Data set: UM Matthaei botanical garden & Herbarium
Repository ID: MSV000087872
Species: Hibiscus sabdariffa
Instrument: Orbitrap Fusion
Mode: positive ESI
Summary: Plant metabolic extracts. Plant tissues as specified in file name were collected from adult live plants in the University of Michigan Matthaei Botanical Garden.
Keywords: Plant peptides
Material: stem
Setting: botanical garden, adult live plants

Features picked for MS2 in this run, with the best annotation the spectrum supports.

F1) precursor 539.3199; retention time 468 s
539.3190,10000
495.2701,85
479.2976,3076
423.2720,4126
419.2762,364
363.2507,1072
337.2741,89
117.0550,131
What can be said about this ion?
Likely formula C27H48O9 ([M+Na]+, ion C27H48NaO9+). Likely class: Carboxylic acids and derivatives. Estimated probability 0.99.
Chance of each structure for C27H48O9 [M+Na]+: 0.12 CCCCCCCCCCCC(CCCC(CC(=O)OC(CO)COC(C)=O)OC(C)=O)OC(C)=O; 0.04 CCCCCCCCCCC(CCCCC(CC(=O)OC(CO)COC(C)=O)OC(C)=O)OC(C)=O (in silico); 0.84 none of these
Assigned peaks: 539.3190 = precursor; 479.2976 = C25H44NaO7+ loss of C2H4O2; 423.2720 = C22H40NaO6+; 419.2762 = C23H40NaO5+; 363.2507 = C20H36NaO4+

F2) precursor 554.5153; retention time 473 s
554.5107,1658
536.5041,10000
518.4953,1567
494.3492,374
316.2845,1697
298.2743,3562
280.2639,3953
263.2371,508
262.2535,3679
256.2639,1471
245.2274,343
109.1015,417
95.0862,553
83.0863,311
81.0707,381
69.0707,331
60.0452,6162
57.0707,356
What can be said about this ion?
Likely formula C34H67NO4 ([M+H]+, ion C34H68NO4+). Likely class: Sphingolipids. Estimated probability 0.98.
Assigned peaks: 554.5107 = precursor; 536.5041 = C34H66NO3+ loss of H2O; 518.4953 = C34H64NO2+ loss of 2 H2O; 316.2845 = C18H38NO3+; 298.2743 = C18H36NO2+; 280.2639 = C18H34NO+; 263.2371 = C18H31O+; 262.2535 = C18H32N+; 256.2639 = C16H34NO+; 109.1015 = C8H13+; 95.0862 = C7H11+; 60.0452 = C2H6NO+

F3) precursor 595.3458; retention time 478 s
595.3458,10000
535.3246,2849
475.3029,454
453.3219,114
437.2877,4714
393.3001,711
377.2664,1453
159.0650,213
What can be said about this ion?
Likely formula C30H52O10 ([M+Na]+, ion C30H52NaO10+). Estimated probability 1.00.
Assigned peaks: 595.3458 = precursor; 535.3246 = C28H48NaO8+ loss of C2H4O2; 475.3029 = C26H44NaO6+; 437.2877 = C23H42NaO6+; 393.3001 = C24H41O4+; 377.2664 = C21H38NaO4+; 159.0650 = C7H11O4+

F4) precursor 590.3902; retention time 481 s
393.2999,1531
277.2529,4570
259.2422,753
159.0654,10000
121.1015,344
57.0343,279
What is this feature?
Likely formula C30H52O10 ([M+NH4]+, ion C30H56NO10+). This ion alone may not settle the call. Estimated probability 0.92.
Assigned peaks: 393.2999 = C24H41O4+; 277.2529 = C19H33O+; 259.2422 = C19H31+; 159.0654 = C7H11O4+
